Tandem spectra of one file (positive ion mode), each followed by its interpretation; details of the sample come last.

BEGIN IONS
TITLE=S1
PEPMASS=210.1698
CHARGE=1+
193.1431 3
191.0696 1
177.0539 2
149.0596 17
149.0234 1
121.0646 1
117.0908 10 C6H13O2+
105.0334 6
59.0493 100 C3H7O+
57.0335 4 C3H5O+
END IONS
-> C9H24NO4+; most likely C9H20O4 as [M+NH4]+. No structure assigned. Retention 226 s.
Possible structures for C9H20O4 [M+NH4]+ (probability): 2-[2-(2-hydroxypropoxy)propoxy]propan-1-ol, CC(O)COC(C)COC(C)CO (0.08); 3-[3-(3-hydroxypropoxy)propoxy]propan-1-ol, OCCCOCCCOCCCO (0.08); something else (0.84)

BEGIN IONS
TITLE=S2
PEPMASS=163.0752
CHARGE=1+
163.0753 63 precursor
145.0646 100 C10H9O+
131.0489 27 C9H7O+
121.0647 35 C8H9O+
117.0696 19 C9H9+
105.0333 74 C7H5O+
89.0595 35
84.9597 37
57.0701 25
55.0543 18 C4H7+
END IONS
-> C10H11O2+; most likely C10H10O2 as [M+H]+. No structure assigned. Retention 230 s.
Possible structures for C10H10O2 [M+H]+ (probability): Benzoylacetone, CC(=O)CC(=O)c1ccccc1 (0.35); 3-methoxy-2,3-dihydroinden-1-one, COC1CC(=O)c2ccccc21 (0.04); something else (0.61)

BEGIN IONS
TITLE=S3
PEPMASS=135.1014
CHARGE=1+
118.0319 2
117.0908 4
89.0596 21 C4H9O2+
75.0259 1
74.0680 4
73.0647 100 C4H9O+
59.0493 1
55.0545 1
END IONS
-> The ion is C6H15O3+. Retention 230 s.

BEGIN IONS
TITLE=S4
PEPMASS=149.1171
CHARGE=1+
132.0034 20
131.0491 5
130.9662 7
122.0192 6
121.0283 24
105.0333 6
104.0087 8
84.9596 6
73.0647 100 C4H9O+
59.0493 51 C3H7O+
END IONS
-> C7H17O3+; most likely C7H16O3 as [M+H]+. No structure assigned. Retention 233 s.

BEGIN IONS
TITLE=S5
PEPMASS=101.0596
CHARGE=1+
101.0597 51 precursor
83.0854 19
83.0491 100 C5H7O+
74.0963 26
74.0600 10
70.0126 30
61.0074 19
59.0494 33 C3H7O+
56.9650 65
55.0545 81 C4H7+
END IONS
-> C5H9O2+; most likely C5H8O2 as [M+H]+. No structure assigned. Retention 235 s.
Possible structures for C5H8O2 [M+H]+ (probability): Acetylacetone, CC(=O)CC(C)=O (0.25); 4-Oxopentanal, CC(=O)CCC=O (0.11); Glutaraldehyde, O=CCCCC=O (0.07); 5-valerolactone, O=C1CCCCO1 (0.06); something else (0.51)

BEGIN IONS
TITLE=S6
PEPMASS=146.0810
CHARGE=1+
146.0807 100 precursor
128.9506 24
122.0190 14
105.9534 19
104.0083 12
101.0594 17 C5H9O2+
100.0754 99 C5H10NO+
96.9610 18
82.0649 17 C5H8N+
59.0491 12 C3H7O+
END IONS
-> C6H12NO3+; most likely C6H11NO3 as [M+H]+. No structure assigned. Retention 236 s.

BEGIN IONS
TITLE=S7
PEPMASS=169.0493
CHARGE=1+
169.0494 97 precursor
141.0545 100 C7H9O3+
133.1011 11
128.9506 11
123.1165 11
123.0440 12 C7H7O2+
109.0284 8 C6H5O2+
107.0854 17
93.0698 16
81.0698 7 C6H9+
END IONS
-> C8H9O4+; most likely C8H8O4 as [M+H]+. No structure assigned. Retention 237 s.
Possible structures for C8H8O4 [M+H]+ (probability): 2,6-Dimethoxyquinone, COC1=CC(=O)C=C(OC)C1=O (0.16); 2,5-Dimethoxy-1,4-benzoquinone, COC1=CC(=O)C(OC)=CC1=O (0.10); 4,5-dimethoxycyclohexa-3,5-diene-1,2-dione, COC1=CC(=O)C(=O)C=C1OC (0.04); 3,5-dimethoxycyclohexa-3,5-diene-1,2-dione, COC1=CC(=O)C(=O)C(OC)=C1 (0.04); something else (0.66)

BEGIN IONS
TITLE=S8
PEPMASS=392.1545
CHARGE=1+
213.0755 30 C10H13O5+
181.0504 3
168.0738 3
167.0701 100 C9H11O3+
153.0180 12 C7H5O4+
150.0268 6
149.0232 55 C8H5O3+
137.0231 3
85.0280 3
57.0699 2
END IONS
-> The ion is C16H26NO10+. Retention 240 s.

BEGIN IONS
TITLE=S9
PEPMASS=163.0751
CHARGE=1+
163.0750 79 precursor
145.0645 100 C10H9O+
131.0490 27 C9H7O+
121.0645 40 C8H9O+
117.0696 18 C9H9+
105.0333 63 C7H5O+
89.0594 37
84.9596 31
57.0701 25
55.0543 13 C4H7+
END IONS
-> The ion is C10H11O2+. Retention 240 s.

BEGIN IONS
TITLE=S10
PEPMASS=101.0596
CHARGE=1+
101.0596 37 precursor
83.0853 17
83.0490 100 C5H7O+
74.0964 22
74.0598 9
70.0126 19
61.0072 11
59.0494 28 C3H7O+
56.9650 44
55.0545 74 C4H7+
END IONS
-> C5H9O2+; most likely C5H8O2 as [M+H]+. No structure assigned. Retention 246 s.
Possible structures for C5H8O2 [M+H]+ (probability): Acetylacetone, CC(=O)CC(C)=O (0.25); 4-Oxopentanal, CC(=O)CCC=O (0.11); Glutaraldehyde, O=CCCCC=O (0.07); 5-valerolactone, O=C1CCCCO1 (0.06); something else (0.51)

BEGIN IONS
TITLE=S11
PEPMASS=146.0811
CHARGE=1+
146.0809 100 precursor
128.9506 17
124.0146 15
122.0192 13
105.9536 17
104.0082 11
101.0594 9 C5H9O2+
100.0755 90 C5H10NO+
96.9606 11
82.0648 13 C5H8N+
END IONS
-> C6H12NO3+; most likely C6H11NO3 as [M+H]+. No structure assigned. Retention 247 s.

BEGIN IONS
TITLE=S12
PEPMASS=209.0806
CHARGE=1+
191.0699 8 C11H11O3+
181.0494 15 C9H9O4+
177.0542 16 C10H9O3+
149.0597 16 C9H9O2+
131.0490 6 C9H7O+
121.0646 16 C8H9O+
117.0912 10
93.0697 5 C7H9+
84.9596 17
59.0493 100 C3H7O+
END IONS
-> The ion is C11H13O4+. Retention 247 s.

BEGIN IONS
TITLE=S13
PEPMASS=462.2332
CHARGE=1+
265.1430 100 C15H21O4+
247.1323 82 C15H19O3+
229.1212 30 C15H17O2+
211.1123 23 C15H15O+
203.1069 43 C13H15O2+
201.1280 32 C14H17O+
187.1110 28 C13H15O+
175.1117 26 C12H15O+
175.0754 34 C11H11O2+
135.0805 30 C9H11O+
END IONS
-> C21H36NO10+; most likely C21H32O10 as [M+NH4]+. No structure assigned. Retention 248 s.
Possible structures for C21H32O10 [M+NH4]+ (probability): dihydrophaseic acid 4-O-glucoside, CC(C=CC1(O)C2(C)COC1(C)CC(OC1OC(CO)C(O)C(O)C1O)C2)=CC(=O)O (0.27); CC1C2(OC3OC(CO)C(O)C(O)C3O)CC34CC(=O)OC3(CC(O)C4C)C1(C)CO2 (0.05); something else (0.68)

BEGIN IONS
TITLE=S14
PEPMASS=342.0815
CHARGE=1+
302.1361 3
196.0326 10
195.0287 100 C9H7O5+
167.0338 57 C8H7O4+
163.0754 9 C10H11O2+
153.0181 14 C7H5O4+
137.0592 4
117.0905 3
105.0331 5 C7H5O+
75.0260 14
END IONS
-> Tentative composition C14H16NO9+. Retention 249 s.

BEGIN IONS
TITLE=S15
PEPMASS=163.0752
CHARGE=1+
163.0750 85 precursor
145.0648 100 C10H9O+
131.0490 19 C9H7O+
121.0648 44 C8H9O+
117.0697 18 C9H9+
105.0334 88 C7H5O+
89.0595 39
84.9596 38
57.0701 24
55.0543 15 C4H7+
END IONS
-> The ion is C10H11O2+. Retention 250 s.

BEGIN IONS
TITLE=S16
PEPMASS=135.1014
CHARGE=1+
118.0320 2
117.0910 3
90.0631 1
89.0596 22 C4H9O2+
75.0260 1
74.0680 3
73.0647 100 C4H9O+
59.0493 1
55.0545 1
END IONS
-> The ion is C6H15O3+. Retention 251 s.

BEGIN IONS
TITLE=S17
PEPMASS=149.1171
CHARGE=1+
132.0035 21
130.9664 8
122.0192 7
121.0283 25
105.0332 7
104.0086 9
89.9398 5
87.0437 4 C4H7O2+
73.0647 100 C4H9O+
59.0493 57 C3H7O+
END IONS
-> C7H17O3+; most likely C7H16O3 as [M+H]+. No structure assigned. Retention 253 s.

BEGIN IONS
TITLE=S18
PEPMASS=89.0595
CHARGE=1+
89.0597 3 precursor
72.0806 2
72.0441 10
70.0650 4
61.0285 100 C2H5O2+
56.9673 2
56.9651 16
END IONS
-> The ion is C4H9O2+. Possibly formed in the source. Retention 254 s.

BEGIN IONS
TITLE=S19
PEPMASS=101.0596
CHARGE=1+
101.0596 35 precursor
83.0855 16
83.0490 100 C5H7O+
74.0964 23
74.0600 11
70.0127 18
61.0075 14
59.0493 27 C3H7O+
56.9650 43
55.0545 64 C4H7+
END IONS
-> C5H9O2+; most likely C5H8O2 as [M+H]+. No structure assigned. Retention 257 s.
Possible structures for C5H8O2 [M+H]+ (probability): Acetylacetone, CC(=O)CC(C)=O (0.35); 4-Oxopentanal, CC(=O)CCC=O (0.10); Glutaraldehyde, O=CCCCC=O (0.09); something else (0.46)

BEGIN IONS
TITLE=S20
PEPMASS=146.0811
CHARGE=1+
146.0810 100 precursor
128.9504 18
122.0191 14
105.9539 19
104.0086 10
100.0756 95 C5H10NO+
96.9607 13
82.0651 16 C5H8N+
81.0696 9
59.0491 10 C3H7O+
END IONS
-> C6H12NO3+; most likely C6H11NO3 as [M+H]+. No structure assigned. Retention 257 s.

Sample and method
Listed for the study as a whole: Aspergillaceae sp., Meruliaceae sp.
Mass spectrometer: Q Exactive Plus
Extract: 50/50 methanol/water
Material: unwetted wood shavings
Study: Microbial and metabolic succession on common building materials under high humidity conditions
